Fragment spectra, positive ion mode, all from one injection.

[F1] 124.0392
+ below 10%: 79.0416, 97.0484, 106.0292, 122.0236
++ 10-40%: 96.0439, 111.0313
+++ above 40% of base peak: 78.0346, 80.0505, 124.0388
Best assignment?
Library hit: nicotinic acid; C6H5NO2; [M+H]+; O=C(O)c1cccnc1. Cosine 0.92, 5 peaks. Retention 0.3 min.
Peaks: 78.0346 C5H4N+ (CH2O2 lost); 80.0505 C5H6N+ (CO2 lost); 96.0439 C5H6NO+ (CO lost); 106.0292 C6H4NO+ (H2O lost); 124.0388 C6H6NO2+ precursor

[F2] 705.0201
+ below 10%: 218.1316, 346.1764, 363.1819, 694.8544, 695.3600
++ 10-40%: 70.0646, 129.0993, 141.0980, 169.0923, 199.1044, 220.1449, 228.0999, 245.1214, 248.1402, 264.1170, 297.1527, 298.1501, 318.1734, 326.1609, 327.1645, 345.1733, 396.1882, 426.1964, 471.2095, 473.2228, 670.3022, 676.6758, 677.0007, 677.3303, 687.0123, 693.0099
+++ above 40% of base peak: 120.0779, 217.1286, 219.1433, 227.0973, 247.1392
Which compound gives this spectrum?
Ion C20H23BrFN4O18+; neutral C20H22BrFN4O18, RDBE 11; structure open. Retention 4.0 min.
Peaks: 70.0646 C4H8N+; 199.1044 C4H15N4O5+; 217.1286 C8H17N4O3+; 219.1433 C14H18FN+•; 247.1392 C9H19N4O4+; 677.0007 C19H21BrFN3O18+•

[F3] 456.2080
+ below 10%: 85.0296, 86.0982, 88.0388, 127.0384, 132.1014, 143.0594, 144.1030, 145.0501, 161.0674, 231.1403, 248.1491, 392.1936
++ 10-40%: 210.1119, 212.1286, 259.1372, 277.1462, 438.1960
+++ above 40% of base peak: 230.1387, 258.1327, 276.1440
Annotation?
C18H34NO12+; most likely C18H33NO12 as [M+H]+. No structure assigned. Retention 0.4 min.
Peaks: 85.0296 C4H5O2+; 88.0388 C3H6NO2+; 127.0384 C6H7O3+; 132.1014 C6H14NO2+; 144.1030 C7H14NO2+; 145.0501 C6H9O4+; 210.1119 C11H16NO3+; 212.1286 C11H18NO3+; 230.1387 C11H20NO4+; 248.1491 C11H22NO5+; 258.1327 C12H20NO5+; 276.1440 C12H22NO6+; 392.1936 C17H30NO9+ (CH2O2 + H2O lost); 438.1960 C18H32NO11+ (H2O lost)
Possible structures for C18H33NO12 [M+H]+ (probability): CC(C)CC(NCC1(O)OCC(O)C(OC2OC(CO)C(O)C(O)C2O)C1O)C(=O)O: 0.23; CC(C)CC(NCC1(O)OC(CO)C(OC2OC(CO)C(O)C(O)C2O)C1O)C(=O)O: 0.13; none of these: 0.64

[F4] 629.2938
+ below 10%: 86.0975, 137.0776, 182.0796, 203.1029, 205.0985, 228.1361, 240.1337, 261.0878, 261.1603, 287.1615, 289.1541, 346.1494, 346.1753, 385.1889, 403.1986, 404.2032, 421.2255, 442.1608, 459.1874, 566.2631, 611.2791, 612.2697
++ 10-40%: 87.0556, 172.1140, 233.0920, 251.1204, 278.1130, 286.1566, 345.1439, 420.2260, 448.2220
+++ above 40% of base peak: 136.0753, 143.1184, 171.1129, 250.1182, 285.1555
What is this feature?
C30H41N6O9+; most likely C30H40N6O9 as [M+H]+. No structure assigned. Class: Polypeptides. Retention 3.1 min.
Peaks: 86.0975 C5H12N+; 87.0556 C3H7N2O+; 136.0753 C8H10NO+; 143.1184 C7H15N2O+; 171.1129 C8H15N2O2+; 205.0985 C11H13N2O2+; 233.0920 C12H13N2O3+; 240.1337 C11H18N3O3+; 250.1182 C12H16N3O3+; 261.1603 C15H21N2O2+; 278.1130 C13H16N3O4+; 289.1541 C16H21N2O3+; 346.1753 C18H24N3O4+; 442.1608 C22H24N3O7+; 459.1874 C22H27N4O7+; 566.2631 C29H36N5O7+ (CH5NO2 lost); 611.2791 C30H39N6O8+ (H2O lost); 612.2697 C30H38N5O9+ (NH3 lost)
Possible structures for C30H40N6O9 [M+H]+ (probability): CC(C)CC(NC(=O)CN)C(=O)NC(CC(N)=O)C(=O)NC(Cc1ccc(O)cc1)C(=O)NC(Cc1ccc(O)cc1)C(=O)O (in silico): 0.12; none of these: 0.88

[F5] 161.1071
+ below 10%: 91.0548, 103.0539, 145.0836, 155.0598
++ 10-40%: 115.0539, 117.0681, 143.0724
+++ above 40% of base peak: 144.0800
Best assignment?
The ion is C10H13N2+. Class: Indoles and derivatives. Retention 1.3 min.
Peaks: 91.0548 C7H7+ (C3H6N2 lost); 103.0539 C8H7+ (C2H6N2 lost); 115.0539 C9H7+ (CH6N2 lost); 143.0724 C10H9N+•; 144.0800 C10H10N+ (NH3 lost)

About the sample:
Species: Mus musculus
Mass spectrometer: impact
Study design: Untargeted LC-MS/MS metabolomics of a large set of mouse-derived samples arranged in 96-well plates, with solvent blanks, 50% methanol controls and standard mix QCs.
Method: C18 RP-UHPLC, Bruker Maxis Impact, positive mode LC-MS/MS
